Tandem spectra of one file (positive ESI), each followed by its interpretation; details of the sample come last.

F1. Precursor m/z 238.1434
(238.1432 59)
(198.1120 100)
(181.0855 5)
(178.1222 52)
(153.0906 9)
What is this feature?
The ion is C13H20NO3+. Elutes at 4.9 min.

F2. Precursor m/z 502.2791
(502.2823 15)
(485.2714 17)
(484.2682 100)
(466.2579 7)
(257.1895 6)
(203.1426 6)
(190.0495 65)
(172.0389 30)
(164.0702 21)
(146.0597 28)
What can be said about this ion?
The ion is C28H40NO7+. Elutes at 5.0 min.

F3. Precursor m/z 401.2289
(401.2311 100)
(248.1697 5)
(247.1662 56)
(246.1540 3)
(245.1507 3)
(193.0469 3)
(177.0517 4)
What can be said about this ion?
C22H34NaO5+; most likely C22H34O5 as [M+Na]+. No structure assigned. Elutes at 5.0 min.

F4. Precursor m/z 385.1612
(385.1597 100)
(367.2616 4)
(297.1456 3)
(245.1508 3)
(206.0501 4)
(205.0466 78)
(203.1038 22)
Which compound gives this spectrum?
C20H26NaO6+; most likely C20H26O6 as [M+Na]+. No structure assigned. Elutes at 5.0 min.

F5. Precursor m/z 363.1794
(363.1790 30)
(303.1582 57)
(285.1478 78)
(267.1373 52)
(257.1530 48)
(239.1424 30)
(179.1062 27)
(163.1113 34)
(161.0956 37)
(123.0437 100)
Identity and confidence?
C20H27O6+; most likely C20H26O6 as [M+H]+. No structure assigned. Elutes at 5.0 min.

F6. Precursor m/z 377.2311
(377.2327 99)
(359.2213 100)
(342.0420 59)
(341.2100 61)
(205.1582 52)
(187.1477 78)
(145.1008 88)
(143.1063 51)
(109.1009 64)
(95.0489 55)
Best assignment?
The ion is C22H33O5+. Elutes at 5.0 min.

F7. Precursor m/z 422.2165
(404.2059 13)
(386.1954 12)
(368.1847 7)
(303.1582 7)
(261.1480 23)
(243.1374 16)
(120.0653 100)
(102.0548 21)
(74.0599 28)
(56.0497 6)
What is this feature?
C22H32NO7+; most likely C22H31NO7 as [M+H]+. No structure assigned. Elutes at 5.0 min.

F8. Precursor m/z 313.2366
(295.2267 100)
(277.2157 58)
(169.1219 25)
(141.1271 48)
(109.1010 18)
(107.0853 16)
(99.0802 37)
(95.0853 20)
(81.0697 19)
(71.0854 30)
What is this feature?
The ion is C18H33O4+. Elutes at 5.0 min.

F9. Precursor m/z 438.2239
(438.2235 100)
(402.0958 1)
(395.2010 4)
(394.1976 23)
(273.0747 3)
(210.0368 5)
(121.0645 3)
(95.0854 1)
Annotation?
C24H33NNaO5+; most likely C24H33NO5 as [M+Na]+. No structure assigned. Elutes at 5.0 min.

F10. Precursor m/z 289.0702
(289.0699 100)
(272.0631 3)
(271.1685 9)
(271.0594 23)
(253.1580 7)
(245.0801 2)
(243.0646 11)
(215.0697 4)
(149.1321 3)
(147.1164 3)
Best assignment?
The ion is C15H13O6+. Elutes at 5.0 min.

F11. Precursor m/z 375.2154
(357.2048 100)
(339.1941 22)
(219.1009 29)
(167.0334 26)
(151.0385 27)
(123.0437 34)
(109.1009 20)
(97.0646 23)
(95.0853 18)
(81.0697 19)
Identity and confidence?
The ion is C22H31O5+. Elutes at 5.0 min.

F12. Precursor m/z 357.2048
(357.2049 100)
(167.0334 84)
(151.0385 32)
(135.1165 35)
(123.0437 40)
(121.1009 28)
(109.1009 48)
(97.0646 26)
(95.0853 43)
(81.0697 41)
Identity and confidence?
The ion is C22H29O4+. Co-elutes with F11, which gives this ion as a fragment: possibly formed in the source. Elutes at 5.1 min.

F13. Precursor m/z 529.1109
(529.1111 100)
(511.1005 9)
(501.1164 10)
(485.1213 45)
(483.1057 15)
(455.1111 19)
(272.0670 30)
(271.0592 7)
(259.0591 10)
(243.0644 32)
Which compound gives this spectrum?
The ion is C29H21O10+. Elutes at 5.1 min.

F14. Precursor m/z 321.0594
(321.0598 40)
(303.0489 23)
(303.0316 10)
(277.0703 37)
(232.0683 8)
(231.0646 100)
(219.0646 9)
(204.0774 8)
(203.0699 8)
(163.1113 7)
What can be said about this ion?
The ion is C15H13O8+. Elutes at 5.1 min.

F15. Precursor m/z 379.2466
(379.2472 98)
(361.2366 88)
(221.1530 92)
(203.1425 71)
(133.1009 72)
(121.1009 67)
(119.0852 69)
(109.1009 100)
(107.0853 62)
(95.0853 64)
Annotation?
The ion is C22H35O5+. Elutes at 5.2 min.

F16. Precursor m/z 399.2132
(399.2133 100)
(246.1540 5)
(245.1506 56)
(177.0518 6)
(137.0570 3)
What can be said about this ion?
C22H32NaO5+; most likely C22H32O5 as [M+Na]+. No structure assigned. Elutes at 5.2 min.

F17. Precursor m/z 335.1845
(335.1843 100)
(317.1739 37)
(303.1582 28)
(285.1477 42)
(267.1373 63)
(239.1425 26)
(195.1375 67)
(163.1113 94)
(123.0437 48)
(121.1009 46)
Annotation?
The ion is C19H27O5+. Elutes at 5.2 min.

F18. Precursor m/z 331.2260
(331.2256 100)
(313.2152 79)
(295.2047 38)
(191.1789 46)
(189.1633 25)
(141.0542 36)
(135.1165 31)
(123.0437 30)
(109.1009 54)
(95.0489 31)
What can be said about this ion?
The ion is C21H31O3+. Class: Prenol lipids. Elutes at 5.2 min.

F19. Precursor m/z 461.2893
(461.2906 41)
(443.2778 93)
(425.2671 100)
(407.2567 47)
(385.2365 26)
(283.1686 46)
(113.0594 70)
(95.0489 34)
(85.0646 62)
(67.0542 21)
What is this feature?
The ion is C27H41O6+. Elutes at 5.2 min.

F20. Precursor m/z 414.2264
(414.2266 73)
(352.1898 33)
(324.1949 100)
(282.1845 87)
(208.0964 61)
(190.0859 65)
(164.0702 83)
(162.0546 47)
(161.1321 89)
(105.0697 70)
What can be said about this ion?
The ion is C24H32NO5+. Elutes at 5.2 min.

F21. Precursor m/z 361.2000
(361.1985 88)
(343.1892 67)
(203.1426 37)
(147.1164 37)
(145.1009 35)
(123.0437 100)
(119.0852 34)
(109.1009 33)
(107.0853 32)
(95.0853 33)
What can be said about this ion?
The ion is C21H29O5+. Elutes at 5.2 min.

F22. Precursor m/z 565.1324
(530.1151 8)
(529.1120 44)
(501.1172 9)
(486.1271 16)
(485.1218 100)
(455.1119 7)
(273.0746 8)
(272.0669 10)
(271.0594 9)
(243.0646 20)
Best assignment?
C29H25O12+; most likely C29H24O12 as [M+H]+. No structure assigned. Elutes at 5.2 min.
Structure candidates for C29H24O12 [M+H]+, most likely first: COc1cc(O)c(C(=O)O)c(-c2c(C)cc(O)c(O)c2-c2c(O)c(O)cc(C)c2-c2cc(O)cc(O)c2C(=O)O)c1 (in silico): 13%; none of these: 87%

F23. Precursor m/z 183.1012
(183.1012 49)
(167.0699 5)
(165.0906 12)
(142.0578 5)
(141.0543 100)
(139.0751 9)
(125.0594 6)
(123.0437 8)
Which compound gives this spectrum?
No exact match. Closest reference: 2-Methyl-5-(prop-1-en-2-yl)cyclohex-3-enone, C=C(C)C1C=CC(C)C(=O)C1 ([M+H]+ 151.1117), shifted by +31.9898 (+O2). Formula C10H14O3, [M+H]+. Likely change: two more oxygens. Treat the relationship as a lead only. Elutes at 5.2 min.

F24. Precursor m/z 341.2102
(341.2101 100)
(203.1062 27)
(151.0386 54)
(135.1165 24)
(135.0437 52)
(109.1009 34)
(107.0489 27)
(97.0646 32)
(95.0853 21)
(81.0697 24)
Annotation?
The ion is C22H29O3+. Elutes at 5.2 min.

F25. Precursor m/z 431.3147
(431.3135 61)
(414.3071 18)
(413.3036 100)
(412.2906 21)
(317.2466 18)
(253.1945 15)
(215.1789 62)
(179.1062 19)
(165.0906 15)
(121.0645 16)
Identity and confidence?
The ion is C27H43O4+. Elutes at 5.2 min.

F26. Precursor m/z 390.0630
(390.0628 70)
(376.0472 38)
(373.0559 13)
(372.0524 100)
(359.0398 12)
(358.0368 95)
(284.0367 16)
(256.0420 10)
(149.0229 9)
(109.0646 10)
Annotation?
C18H16NO7S+; most likely C18H15NO7S as [M+H]+. No structure assigned. Elutes at 5.2 min.

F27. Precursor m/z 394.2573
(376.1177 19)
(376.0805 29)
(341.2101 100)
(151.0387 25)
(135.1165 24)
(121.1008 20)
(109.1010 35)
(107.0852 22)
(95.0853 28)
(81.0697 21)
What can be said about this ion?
C22H36NO5+; most likely C22H32O5 as [M+NH4]+. No structure assigned. Elutes at 5.2 min.

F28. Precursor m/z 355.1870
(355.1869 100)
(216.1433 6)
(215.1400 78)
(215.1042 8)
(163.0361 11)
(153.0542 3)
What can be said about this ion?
C20H28NaO4+; most likely C20H28O4 as [M+Na]+. No structure assigned. Elutes at 5.2 min.

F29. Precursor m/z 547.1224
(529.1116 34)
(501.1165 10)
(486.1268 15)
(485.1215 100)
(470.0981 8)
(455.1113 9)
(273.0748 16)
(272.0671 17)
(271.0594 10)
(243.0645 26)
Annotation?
Tentative composition C29H23O11+. Elutes at 5.3 min.

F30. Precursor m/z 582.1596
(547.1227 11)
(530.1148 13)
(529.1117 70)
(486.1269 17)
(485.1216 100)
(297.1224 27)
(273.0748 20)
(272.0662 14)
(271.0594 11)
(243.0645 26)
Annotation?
C29H28NO12+; most likely C29H24O12 as [M+NH4]+. No structure assigned. Elutes at 5.3 min.

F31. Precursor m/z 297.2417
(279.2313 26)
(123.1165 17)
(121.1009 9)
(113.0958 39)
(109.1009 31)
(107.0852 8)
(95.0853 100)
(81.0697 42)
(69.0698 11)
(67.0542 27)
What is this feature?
The ion is C18H33O3+. Elutes at 5.3 min.

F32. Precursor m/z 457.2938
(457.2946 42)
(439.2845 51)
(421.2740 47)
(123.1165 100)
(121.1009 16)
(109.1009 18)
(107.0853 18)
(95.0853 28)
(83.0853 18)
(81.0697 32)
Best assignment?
Tentative composition C28H41O5+. Elutes at 5.3 min.

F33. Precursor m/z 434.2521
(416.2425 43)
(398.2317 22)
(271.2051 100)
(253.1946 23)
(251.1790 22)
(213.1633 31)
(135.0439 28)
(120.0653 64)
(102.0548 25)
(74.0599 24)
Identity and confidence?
C24H36NO6+; most likely C24H35NO6 as [M+H]+. No structure assigned. Elutes at 5.3 min.

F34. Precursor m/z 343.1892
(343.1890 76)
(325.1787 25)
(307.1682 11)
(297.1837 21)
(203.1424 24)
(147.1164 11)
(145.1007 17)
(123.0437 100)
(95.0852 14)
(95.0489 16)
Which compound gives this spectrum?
The ion is C21H27O4+. Class: Prenol lipids. Elutes at 5.3 min.

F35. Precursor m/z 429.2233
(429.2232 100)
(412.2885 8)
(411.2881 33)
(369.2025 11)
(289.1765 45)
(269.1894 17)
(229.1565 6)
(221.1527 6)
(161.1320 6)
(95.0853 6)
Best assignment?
C23H34NaO6+; most likely C23H34O6 as [M+Na]+. No structure assigned. Elutes at 5.3 min.

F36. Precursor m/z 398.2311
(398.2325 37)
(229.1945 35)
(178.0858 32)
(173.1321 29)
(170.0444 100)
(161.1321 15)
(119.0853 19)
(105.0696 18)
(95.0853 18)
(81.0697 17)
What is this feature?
The ion is C24H32NO4+. Elutes at 5.3 min.

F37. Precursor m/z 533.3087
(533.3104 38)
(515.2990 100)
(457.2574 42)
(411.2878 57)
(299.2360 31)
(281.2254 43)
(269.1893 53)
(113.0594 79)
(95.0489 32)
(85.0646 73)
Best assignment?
The ion is C30H45O8+. Elutes at 5.3 min.

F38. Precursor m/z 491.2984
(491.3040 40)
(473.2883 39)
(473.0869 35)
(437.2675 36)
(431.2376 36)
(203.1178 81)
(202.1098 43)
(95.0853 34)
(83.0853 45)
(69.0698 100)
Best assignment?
The ion is C28H43O7+. Elutes at 5.3 min.

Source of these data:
Organism: Alternaria
Instrument: Q Exactive
Material: fungal culture extract
Method: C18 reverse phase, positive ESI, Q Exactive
Extract: ethyl acetate
Time: 3 weeks
Title: Chemical and Genetic Fungal Diversity
Accession: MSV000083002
